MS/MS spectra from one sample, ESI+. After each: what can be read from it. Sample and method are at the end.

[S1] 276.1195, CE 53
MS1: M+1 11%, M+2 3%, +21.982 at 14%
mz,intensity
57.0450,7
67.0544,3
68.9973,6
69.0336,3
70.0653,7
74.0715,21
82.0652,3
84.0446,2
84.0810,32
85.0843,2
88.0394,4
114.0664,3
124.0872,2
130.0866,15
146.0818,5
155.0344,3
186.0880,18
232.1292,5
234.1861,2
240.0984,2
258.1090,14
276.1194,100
Ion formula C10H18N3O6+; adduct and structure open. Estimated probability 0.94. Retention 945 s.
Peak formulas, by exact mass: 276.1194 C10H18N3O6+ precursor; 258.1090 C10H16N3O5+; 240.0984 C10H14N3O4+; 232.1292 C9H18N3O4+; 186.0880 C7H12N3O3+; 155.0344 C7H7O4+; 146.0818 C6H12NO3+; 130.0866 C6H12NO2+; 124.0872 C6H10N3+; 114.0664 C4H8N3O+; 88.0394 C3H6NO2+; 84.0810 C5H10N+; 84.0446 C4H6NO+; 82.0652 C5H8N+; 70.0653 C4H8N+; 69.0336 C4H5O+; 68.9973 C3HO2+; 67.0544 C5H7+; 57.0450 C2H5N2+

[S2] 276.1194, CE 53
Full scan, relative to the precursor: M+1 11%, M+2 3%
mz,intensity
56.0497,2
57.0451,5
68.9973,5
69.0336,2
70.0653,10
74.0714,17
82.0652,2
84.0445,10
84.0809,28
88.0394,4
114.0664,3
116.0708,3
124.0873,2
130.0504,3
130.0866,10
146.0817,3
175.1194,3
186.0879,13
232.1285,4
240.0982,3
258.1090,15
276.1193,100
Ion formula C10H18N3O6+; adduct and structure open. Estimated probability 0.94. Retention 930 s.
Peak formulas, by exact mass: 276.1193 C10H18N3O6+ precursor; 258.1090 C10H16N3O5+; 240.0982 C10H14N3O4+; 186.0879 C7H12N3O3+; 146.0817 C6H12NO3+; 130.0866 C6H12NO2+; 130.0504 C5H8NO3+; 124.0873 C6H10N3+; 116.0708 C5H10NO2+; 114.0664 C4H8N3O+; 88.0394 C3H6NO2+; 84.0809 C5H10N+; 84.0445 C4H6NO+; 82.0652 C5H8N+; 70.0653 C4H8N+; 69.0336 C4H5O+; 68.9973 C3HO2+; 57.0451 C2H5N2+; 56.0497 C3H6N+

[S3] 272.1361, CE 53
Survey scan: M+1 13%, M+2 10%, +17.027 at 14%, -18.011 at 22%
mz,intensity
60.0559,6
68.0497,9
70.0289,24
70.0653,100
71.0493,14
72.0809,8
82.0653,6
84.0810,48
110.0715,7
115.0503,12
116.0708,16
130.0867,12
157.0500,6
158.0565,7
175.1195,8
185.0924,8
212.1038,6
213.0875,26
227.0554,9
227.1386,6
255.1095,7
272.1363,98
Ion C10H18N5O4+, likely [M+H]+ of C10H17N5O4; structure open. Likely class: Carboxylic acids and derivatives. Estimated probability 0.88. Retention 949 s.
Peak formulas, by exact mass: 272.1363 C10H18N5O4+ precursor; 255.1095 C10H15N4O4+; 213.0875 C9H13N2O4+; 212.1038 C9H14N3O3+; 185.0924 C8H13N2O3+; 175.1195 C6H15N4O2+; 158.0565 C5H8N3O3+; 157.0500 C7H9O4+; 130.0867 C6H12NO2+; 116.0708 C5H10NO2+; 115.0503 C4H7N2O2+; 110.0715 C5H8N3+; 84.0810 C5H10N+; 82.0653 C5H8N+; 72.0809 C4H10N+; 71.0493 C4H7O+; 70.0653 C4H8N+; 70.0289 C3H4NO+; 68.0497 C4H6N+

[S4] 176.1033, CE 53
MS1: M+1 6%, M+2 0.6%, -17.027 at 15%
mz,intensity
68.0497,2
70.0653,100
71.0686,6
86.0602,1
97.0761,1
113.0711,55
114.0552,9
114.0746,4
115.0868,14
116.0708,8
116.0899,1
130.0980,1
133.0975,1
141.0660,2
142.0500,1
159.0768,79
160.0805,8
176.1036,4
Putatively Citrulline (C6H13N3O3, [M+H]+): C(N)(CCCNC(N)=O)C(=O)O. Compound class: Organic acids and derivatives / Carboxylic acids and derivatives. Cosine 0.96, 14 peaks. Retention 948 s.
Peak formulas, by exact mass: 176.1036 C6H14N3O3+ precursor; 159.0768 C6H11N2O3+; 141.0660 C6H9N2O2+; 133.0975 C5H13N2O2+; 130.0980 C5H12N3O+; 116.0708 C5H10NO2+ from *CCCC(N)C(=O)O; 115.0868 C5H11N2O+; 114.0552 C5H8NO2+; 113.0711 C5H9N2O+; 97.0761 C5H9N2+; 86.0602 C4H8NO+; 70.0653 C4H8N+

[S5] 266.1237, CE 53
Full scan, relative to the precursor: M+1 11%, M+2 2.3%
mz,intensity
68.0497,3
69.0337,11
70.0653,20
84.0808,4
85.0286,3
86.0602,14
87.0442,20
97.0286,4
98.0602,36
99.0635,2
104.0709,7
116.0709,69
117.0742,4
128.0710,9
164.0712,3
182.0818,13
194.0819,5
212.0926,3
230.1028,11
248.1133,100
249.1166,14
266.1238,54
Ion C10H20NO7+, likely [M+H]+ of C10H19NO7; structure open. Likely class: Carboxylic acids and derivatives. Estimated probability 0.98. Retention 945 s.
Peak formulas, by exact mass: 266.1238 C10H20NO7+ precursor; 248.1133 C10H18NO6+; 230.1028 C10H16NO5+; 194.0819 C10H12NO3+; 182.0818 C9H12NO3+; 128.0710 C6H10NO2+; 116.0709 C5H10NO2+; 104.0709 C4H10NO2+; 98.0602 C5H8NO+; 97.0286 C5H5O2+; 87.0442 C4H7O2+; 86.0602 C4H8NO+; 70.0653 C4H8N+; 69.0337 C4H5O+
Ranked candidates for C10H19NO7 [M+H]+: 1-[(3-carboxypropyl)amino]-1-deoxy-fructofuranose, O=C(O)CCCNCC1(O)OC(CO)C(O)C1O: 16%; O=C(O)CCCNCC1(O)OCC(O)C(O)C1O: 9%; O=C(O)CCCNC1C(O)OC(CO)C(O)C1O: 6%; O=C(O)CCCNCC(=O)C(O)C(O)C(O)CO: 4%; O=C(O)CCCNCC1OC(O)(CO)C(O)C1O: 3%; other: 62%

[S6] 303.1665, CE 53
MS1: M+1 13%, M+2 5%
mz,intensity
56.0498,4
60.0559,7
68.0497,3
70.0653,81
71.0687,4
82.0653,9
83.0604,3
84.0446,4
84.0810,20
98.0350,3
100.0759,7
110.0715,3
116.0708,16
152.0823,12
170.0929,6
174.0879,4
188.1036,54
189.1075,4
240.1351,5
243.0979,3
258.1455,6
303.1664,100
Ion C12H23N4O5+, likely [M+H]+ of C12H22N4O5; structure open. Likely class: Carboxylic acids and derivatives. Estimated probability 0.94. Retention 948 s.
Peak formulas, by exact mass: 303.1664 C12H23N4O5+ precursor; 258.1455 C11H20N3O4+; 243.0979 C10H15N2O5+; 240.1351 C11H18N3O3+; 188.1036 C7H14N3O3+; 174.0879 C6H12N3O3+; 170.0929 C7H12N3O2+; 152.0823 C7H10N3O+; 116.0708 C5H10NO2+; 100.0759 C5H10NO+; 98.0350 C3H4N3O+; 84.0810 C5H10N+; 84.0446 C4H6NO+; 82.0653 C5H8N+; 70.0653 C4H8N+; 56.0498 C3H6N+

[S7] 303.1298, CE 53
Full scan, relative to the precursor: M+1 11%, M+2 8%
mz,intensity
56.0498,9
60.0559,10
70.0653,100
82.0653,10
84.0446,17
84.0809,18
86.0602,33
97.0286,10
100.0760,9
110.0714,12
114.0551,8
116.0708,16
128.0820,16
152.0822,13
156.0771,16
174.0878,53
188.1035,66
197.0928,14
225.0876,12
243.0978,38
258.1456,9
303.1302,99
Ion C11H19N4O6+, likely [M+H]+ of C11H18N4O6; structure open. Likely class: Carboxylic acids and derivatives. Estimated probability 0.98. Retention 937 s.
Peak formulas, by exact mass: 303.1302 C11H19N4O6+ precursor; 243.0978 C10H15N2O5+; 225.0876 C10H13N2O4+; 197.0928 C9H13N2O3+; 188.1035 C7H14N3O3+; 174.0878 C6H12N3O3+; 156.0771 C6H10N3O2+; 152.0822 C7H10N3O+; 128.0820 C5H10N3O+; 116.0708 C5H10NO2+; 114.0551 C5H8NO2+; 110.0714 C5H8N3+; 100.0760 C5H10NO+; 97.0286 C5H5O2+; 86.0602 C4H8NO+; 84.0809 C5H10N+; 84.0446 C4H6NO+; 82.0653 C5H8N+; 70.0653 C4H8N+; 56.0498 C3H6N+

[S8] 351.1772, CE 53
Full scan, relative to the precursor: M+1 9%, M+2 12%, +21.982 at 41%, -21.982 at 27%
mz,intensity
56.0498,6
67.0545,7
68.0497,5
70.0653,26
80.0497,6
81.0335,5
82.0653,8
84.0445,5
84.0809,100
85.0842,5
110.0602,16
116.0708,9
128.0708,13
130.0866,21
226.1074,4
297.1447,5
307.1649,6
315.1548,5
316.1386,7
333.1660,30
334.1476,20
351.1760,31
Ion C14H27N2O8+, likely [M+H]+ of C14H26N2O8; structure open. Estimated probability 0.91. Retention 938 s.
Peak formulas, by exact mass: 351.1760 C14H27N2O8+ precursor; 333.1660 C14H25N2O7+; 316.1386 C14H22NO7+; 315.1548 C14H23N2O6+; 297.1447 C14H21N2O5+; 226.1074 C11H16NO4+; 130.0866 C6H12NO2+; 128.0708 C6H10NO2+; 116.0708 C5H10NO2+; 110.0602 C6H8NO+; 84.0809 C5H10N+; 84.0445 C4H6NO+; 82.0653 C5H8N+; 81.0335 C5H5O+; 80.0497 C5H6N+; 70.0653 C4H8N+; 68.0497 C4H6N+; 67.0545 C5H7+; 56.0498 C3H6N+

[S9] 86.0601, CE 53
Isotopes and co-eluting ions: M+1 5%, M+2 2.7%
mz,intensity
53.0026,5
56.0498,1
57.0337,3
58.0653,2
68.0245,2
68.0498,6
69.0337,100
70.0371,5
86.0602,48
Ion formula C4H8NO+; adduct and structure open. May be an in-source fragment. Estimated probability 1.00. Co-elutes with S7, which gives this ion as a fragment: possibly formed in the source. Retention 940 s.
Peak formulas, by exact mass: 86.0602 C4H8NO+ precursor; 69.0337 C4H5O+; 68.0498 C4H6N+

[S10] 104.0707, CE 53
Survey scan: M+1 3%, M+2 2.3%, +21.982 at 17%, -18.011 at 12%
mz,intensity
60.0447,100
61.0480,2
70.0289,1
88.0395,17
Ion formula C4H10NO2+; adduct and structure open. Estimated probability 1.00. Retention 948 s.
Peak formulas, by exact mass: 88.0395 C3H6NO2+; 60.0447 C2H6NO+

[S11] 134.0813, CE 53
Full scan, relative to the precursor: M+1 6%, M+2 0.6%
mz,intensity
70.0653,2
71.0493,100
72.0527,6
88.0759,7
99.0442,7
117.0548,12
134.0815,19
Ion formula C5H12NO3+; adduct and structure open. Likely class: Carboxylic acids and derivatives. Estimated probability 1.00. Retention 944 s.
Peak formulas, by exact mass: 134.0815 C5H12NO3+ precursor; 117.0548 C5H9O3+; 99.0442 C5H7O2+; 88.0759 C4H10NO+; 71.0493 C4H7O+

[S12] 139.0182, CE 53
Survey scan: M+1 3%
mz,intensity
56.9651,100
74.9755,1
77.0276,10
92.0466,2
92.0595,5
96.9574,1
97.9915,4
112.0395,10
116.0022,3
Not annotated. Retention 933 s.

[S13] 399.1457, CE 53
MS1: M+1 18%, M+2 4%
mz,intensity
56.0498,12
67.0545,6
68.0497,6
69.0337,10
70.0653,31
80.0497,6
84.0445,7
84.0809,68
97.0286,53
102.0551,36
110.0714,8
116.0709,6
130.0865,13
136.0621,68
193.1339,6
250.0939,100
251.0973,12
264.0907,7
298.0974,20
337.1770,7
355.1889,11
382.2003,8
Tentative: S-adenosyl-L-methionine (C15H23N6O5S, [M]+), C[S+](CCC(N)C(=O)O)CC1OC(n2cnc3c(N)ncnc32)C(O)C1O, or a close isomer. Compound class: Nucleosides, nucleotides, and analogues / 5-deoxyribonucleosides. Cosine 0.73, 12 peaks. Retention 942 s.
Peak formulas, by exact mass: 298.0974 C11H16N5O3S+; 264.0907 C10H18NO5S+; 250.0939 C10H12N5O3+; 136.0621 C5H6N5+; 102.0551 C4H8NO2+; 97.0286 C5H5O2+; 84.0445 C4H6NO+; 69.0337 C4H5O+; 56.0498 C3H6N+

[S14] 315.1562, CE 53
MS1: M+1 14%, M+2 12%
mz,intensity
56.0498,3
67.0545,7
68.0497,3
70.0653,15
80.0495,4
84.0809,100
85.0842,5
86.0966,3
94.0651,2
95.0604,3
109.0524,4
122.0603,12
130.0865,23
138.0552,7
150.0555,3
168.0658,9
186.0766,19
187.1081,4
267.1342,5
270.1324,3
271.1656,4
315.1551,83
Ion formula C14H23N2O6+; adduct and structure open. Likely class: Carboxylic acids and derivatives. Estimated probability 0.98. Retention 938 s.
Peak formulas, by exact mass: 315.1551 C14H23N2O6+ precursor; 271.1656 C13H23N2O4+; 267.1342 C13H19N2O4+; 186.0766 C8H12NO4+; 168.0658 C8H10NO3+; 138.0552 C7H8NO2+; 130.0865 C6H12NO2+; 122.0603 C7H8NO+; 84.0809 C5H10N+; 70.0653 C4H8N+; 67.0545 C5H7+

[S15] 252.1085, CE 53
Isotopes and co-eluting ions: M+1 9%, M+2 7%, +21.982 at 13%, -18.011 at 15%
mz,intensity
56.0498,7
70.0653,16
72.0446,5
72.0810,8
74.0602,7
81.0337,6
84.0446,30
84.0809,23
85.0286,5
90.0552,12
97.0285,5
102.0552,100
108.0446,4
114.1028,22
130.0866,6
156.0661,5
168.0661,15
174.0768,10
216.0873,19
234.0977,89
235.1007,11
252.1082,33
Ion C9H18NO7+, likely [M+H]+ of C9H17NO7; structure open. Likely class: Carboxylic acids and derivatives. Estimated probability 0.96. Retention 949 s.
Peak formulas, by exact mass: 252.1082 C9H18NO7+ precursor; 234.0977 C9H16NO6+; 216.0873 C9H14NO5+; 174.0768 C7H12NO4+; 168.0661 C8H10NO3+; 156.0661 C7H10NO3+; 130.0866 C6H12NO2+; 102.0552 C4H8NO2+; 97.0285 C5H5O2+; 90.0552 C3H8NO2+; 85.0286 C4H5O2+; 84.0809 C5H10N+; 84.0446 C4H6NO+; 81.0337 C5H5O+; 74.0602 C3H8NO+; 72.0810 C4H10N+; 72.0446 C3H6NO+; 70.0653 C4H8N+; 56.0498 C3H6N+

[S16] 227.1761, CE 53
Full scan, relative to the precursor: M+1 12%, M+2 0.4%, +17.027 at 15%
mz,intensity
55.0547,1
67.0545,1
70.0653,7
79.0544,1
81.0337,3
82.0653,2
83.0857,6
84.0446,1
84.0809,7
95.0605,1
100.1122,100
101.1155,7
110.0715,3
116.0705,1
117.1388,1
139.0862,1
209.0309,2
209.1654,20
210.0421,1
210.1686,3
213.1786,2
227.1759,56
Ion formula C12H23N2O2+; adduct and structure open. Estimated probability 1.00. Retention 949 s.
Peak formulas, by exact mass: 227.1759 C12H23N2O2+ precursor; 209.1654 C12H21N2O+; 100.1122 C6H14N+; 84.0809 C5H10N+; 83.0857 C6H11+; 70.0653 C4H8N+

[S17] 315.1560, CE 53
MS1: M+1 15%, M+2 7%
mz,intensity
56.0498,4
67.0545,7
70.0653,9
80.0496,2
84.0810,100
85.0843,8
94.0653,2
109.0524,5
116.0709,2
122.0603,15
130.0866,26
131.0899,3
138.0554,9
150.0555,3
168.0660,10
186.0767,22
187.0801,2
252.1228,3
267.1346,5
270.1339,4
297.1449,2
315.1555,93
Ion formula C14H23N2O6+; adduct and structure open. Likely class: Carboxylic acids and derivatives. Estimated probability 0.98. Retention 946 s.
Peak formulas, by exact mass: 315.1555 C14H23N2O6+ precursor; 267.1346 C13H19N2O4+; 186.0767 C8H12NO4+; 168.0660 C8H10NO3+; 138.0554 C7H8NO2+; 130.0866 C6H12NO2+; 122.0603 C7H8NO+; 84.0810 C5H10N+; 70.0653 C4H8N+; 67.0545 C5H7+

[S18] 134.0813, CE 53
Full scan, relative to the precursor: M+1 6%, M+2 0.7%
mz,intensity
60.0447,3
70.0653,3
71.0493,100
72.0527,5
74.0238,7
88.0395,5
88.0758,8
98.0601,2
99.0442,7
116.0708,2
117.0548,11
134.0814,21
Ion formula C5H12NO3+; adduct and structure open. Likely class: Carboxylic acids and derivatives. May be an in-source fragment. Estimated probability 1.00. Retention 936 s.
Peak formulas, by exact mass: 134.0814 C5H12NO3+ precursor; 117.0548 C5H9O3+; 99.0442 C5H7O2+; 88.0758 C4H10NO+; 88.0395 C3H6NO2+; 74.0238 C2H4NO2+; 71.0493 C4H7O+

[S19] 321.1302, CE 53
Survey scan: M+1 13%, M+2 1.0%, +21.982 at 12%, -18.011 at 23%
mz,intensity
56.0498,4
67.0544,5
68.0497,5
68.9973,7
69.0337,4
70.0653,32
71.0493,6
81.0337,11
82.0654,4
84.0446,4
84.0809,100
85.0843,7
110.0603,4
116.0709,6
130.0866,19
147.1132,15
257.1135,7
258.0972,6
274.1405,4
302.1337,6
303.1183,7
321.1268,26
Ion formula probably C12H21N2O8+. Likely class: Carboxylic acids and derivatives. Estimated probability 0.86. Retention 946 s.
Peak formulas, by exact mass: 321.1268 C12H21N2O8+ precursor; 303.1183 C12H19N2O7+; 258.0972 C11H16NO6+; 257.1135 C11H17N2O5+; 147.1132 C6H15N2O2+; 130.0866 C6H12NO2+; 116.0709 C5H10NO2+; 110.0603 C6H8NO+; 84.0809 C5H10N+; 82.0654 C5H8N+; 81.0337 C5H5O+; 71.0493 C4H7O+; 70.0653 C4H8N+; 68.9973 C3HO2+; 68.0497 C4H6N+; 67.0544 C5H7+; 56.0498 C3H6N+

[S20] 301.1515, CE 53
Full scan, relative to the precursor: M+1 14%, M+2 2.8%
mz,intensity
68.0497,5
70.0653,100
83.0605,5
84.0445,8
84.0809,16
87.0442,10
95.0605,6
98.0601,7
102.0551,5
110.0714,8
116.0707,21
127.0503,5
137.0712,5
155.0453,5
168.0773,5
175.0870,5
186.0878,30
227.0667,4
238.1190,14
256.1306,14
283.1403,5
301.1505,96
Ion C12H21N4O5+, likely [M+H]+ of C12H20N4O5; structure open. Likely class: Carboxylic acids and derivatives. Estimated probability 0.85. Retention 930 s.
Peak formulas, by exact mass: 301.1505 C12H21N4O5+ precursor; 283.1403 C12H19N4O4+; 256.1306 C11H18N3O4+; 238.1190 C11H16N3O3+; 227.0667 C9H11N2O5+; 186.0878 C7H12N3O3+; 175.0870 C10H11N2O+; 168.0773 C7H10N3O2+; 155.0453 C6H7N2O3+; 137.0712 C7H9N2O+; 127.0503 C5H7N2O2+; 116.0707 C5H10NO2+; 110.0714 C5H8N3+; 102.0551 C4H8NO2+; 98.0601 C5H8NO+; 95.0605 C5H7N2+; 87.0442 C4H7O2+; 84.0809 C5H10N+; 84.0445 C4H6NO+; 83.0605 C4H7N2+; 70.0653 C4H8N+; 68.0497 C4H6N+
Ranked candidates for C12H20N4O5 [M+H]+: NC(CCCN=C1NC(=O)C(CC=C(O)CO)N1)C(=O)O (in silico): 11%; other: 89%

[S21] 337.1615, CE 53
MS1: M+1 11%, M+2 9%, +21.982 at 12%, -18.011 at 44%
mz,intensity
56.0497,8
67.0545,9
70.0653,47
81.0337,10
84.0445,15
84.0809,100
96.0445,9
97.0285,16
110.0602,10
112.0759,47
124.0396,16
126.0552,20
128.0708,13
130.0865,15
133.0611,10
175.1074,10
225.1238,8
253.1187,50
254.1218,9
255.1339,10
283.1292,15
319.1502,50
Ion C13H25N2O8+, likely [M+H]+ of C13H24N2O8; structure open. Likely class: Carboxylic acids and derivatives. Estimated probability 0.99. Retention 930 s.
Peak formulas, by exact mass: 319.1502 C13H23N2O7+; 283.1292 C13H19N2O5+; 255.1339 C12H19N2O4+; 253.1187 C12H17N2O4+; 225.1238 C11H17N2O3+; 175.1074 C7H15N2O3+; 133.0611 C4H9N2O3+; 130.0865 C6H12NO2+; 128.0708 C6H10NO2+; 126.0552 C6H8NO2+; 124.0396 C6H6NO2+; 112.0759 C6H10NO+; 110.0602 C6H8NO+; 97.0285 C5H5O2+; 96.0445 C5H6NO+; 84.0809 C5H10N+; 84.0445 C4H6NO+; 81.0337 C5H5O+; 70.0653 C4H8N+; 67.0545 C5H7+; 56.0497 C3H6N+
Ranked candidates for C13H24N2O8 [M+H]+: N(alpha)-formyl-N(epsilon)-fructosyllysine, O=CNC(CCCCNCC(=O)C(O)C(O)C(O)CO)C(=O)O: 9%; O=CNCCCCC(NCC(=O)C(O)C(O)C(O)CO)C(=O)O (in silico): 3%; other: 88%

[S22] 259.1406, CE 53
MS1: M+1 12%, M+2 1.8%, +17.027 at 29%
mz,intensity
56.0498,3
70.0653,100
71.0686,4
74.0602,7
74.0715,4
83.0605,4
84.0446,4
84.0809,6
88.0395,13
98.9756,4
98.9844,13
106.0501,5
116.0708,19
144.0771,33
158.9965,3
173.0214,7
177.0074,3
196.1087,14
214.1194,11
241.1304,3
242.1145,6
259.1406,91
Ion formula C10H19N4O4+; adduct and structure open. Likely class: Carboxylic acids and derivatives. May be an in-source fragment. Estimated probability 1.00. Retention 930 s.
Peak formulas, by exact mass: 259.1406 C10H19N4O4+ precursor; 242.1145 C10H16N3O4+; 214.1194 C9H16N3O3+; 196.1087 C9H14N3O2+; 144.0771 C5H10N3O2+; 116.0708 C5H10NO2+; 106.0501 C3H8NO3+; 88.0395 C3H6NO2+; 84.0809 C5H10N+; 74.0602 C3H8NO+; 70.0653 C4H8N+

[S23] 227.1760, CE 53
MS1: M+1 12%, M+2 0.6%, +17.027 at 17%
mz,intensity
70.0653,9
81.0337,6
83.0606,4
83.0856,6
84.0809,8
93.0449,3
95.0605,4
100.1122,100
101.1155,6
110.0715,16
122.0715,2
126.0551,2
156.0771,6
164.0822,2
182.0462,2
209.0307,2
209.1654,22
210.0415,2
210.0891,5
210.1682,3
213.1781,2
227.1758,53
Ion formula C12H23N2O2+; adduct and structure open. Estimated probability 0.99. Retention 933 s.
Peak formulas, by exact mass: 227.1758 C12H23N2O2+ precursor; 209.1654 C12H21N2O+; 100.1122 C6H14N+; 84.0809 C5H10N+; 83.0856 C6H11+; 81.0337 C5H5O+; 70.0653 C4H8N+

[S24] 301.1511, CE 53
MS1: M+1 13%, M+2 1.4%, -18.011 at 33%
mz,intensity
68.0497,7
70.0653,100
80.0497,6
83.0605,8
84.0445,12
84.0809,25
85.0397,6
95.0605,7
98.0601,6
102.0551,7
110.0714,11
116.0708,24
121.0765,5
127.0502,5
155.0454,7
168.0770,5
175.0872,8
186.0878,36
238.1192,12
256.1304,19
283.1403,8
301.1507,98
Ion C12H21N4O5+, likely [M+H]+ of C12H20N4O5; structure open. Likely class: Carboxylic acids and derivatives. Estimated probability 0.84. Retention 937 s.
Peak formulas, by exact mass: 301.1507 C12H21N4O5+ precursor; 283.1403 C12H19N4O4+; 256.1304 C11H18N3O4+; 238.1192 C11H16N3O3+; 186.0878 C7H12N3O3+; 175.0872 C10H11N2O+; 168.0770 C7H10N3O2+; 155.0454 C6H7N2O3+; 127.0502 C5H7N2O2+; 121.0765 C7H9N2+; 116.0708 C5H10NO2+; 110.0714 C5H8N3+; 102.0551 C4H8NO2+; 98.0601 C5H8NO+; 95.0605 C5H7N2+; 85.0397 C3H5N2O+; 84.0809 C5H10N+; 84.0445 C4H6NO+; 83.0605 C4H7N2+; 80.0497 C5H6N+; 70.0653 C4H8N+; 68.0497 C4H6N+
Ranked candidates for C12H20N4O5 [M+H]+: NC(CCCN=C1NC(=O)C(CC=C(O)CO)N1)C(=O)O (in silico): 11%; other: 89%

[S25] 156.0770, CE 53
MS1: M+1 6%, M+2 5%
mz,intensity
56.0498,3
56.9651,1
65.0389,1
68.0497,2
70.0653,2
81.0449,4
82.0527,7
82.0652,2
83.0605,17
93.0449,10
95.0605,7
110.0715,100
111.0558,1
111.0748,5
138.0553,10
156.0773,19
Neutral formula C6H9N3O2 ([M+H]+); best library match histidine, SMILES NC(Cc1cnc[nH]1)C(=O)O. Class: Organic acids and derivatives / Carboxylic acids and derivatives. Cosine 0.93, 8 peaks. Retention 937 s.
Peak formulas, by exact mass: 156.0773 C6H10N3O2+ precursor; 111.0558 C5H7N2O+; 110.0715 C5H8N3+ histidine immonium; 95.0605 C5H7N2+; 93.0449 C5H5N2+; 83.0605 C4H7N2+ from *Cc1cnc[nH]1; 81.0449 C4H5N2+ from *Cc1cnc[nH]1; 68.0497 C4H6N+; 56.0498 C3H6N+

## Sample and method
Study organism: Mus musculus
Instrument: Thermo Q Exactive Orbitrap
Preparation in this study: Stool homogenized in 50% acetonitrile, extracted with cold methanol containing labelled internal standards; 10 uL injected on HILIC (ZIC-pHILIC) LC-MS, Q Exactive Orbitrap, full scan with polarity switching, 85-1275 m/z; IDEOM processing.
Sample: chromatography: HILIC; Merck SeQuant ZIC-pHILIC (150 x 2.1mm,5um); material: Feces
Study: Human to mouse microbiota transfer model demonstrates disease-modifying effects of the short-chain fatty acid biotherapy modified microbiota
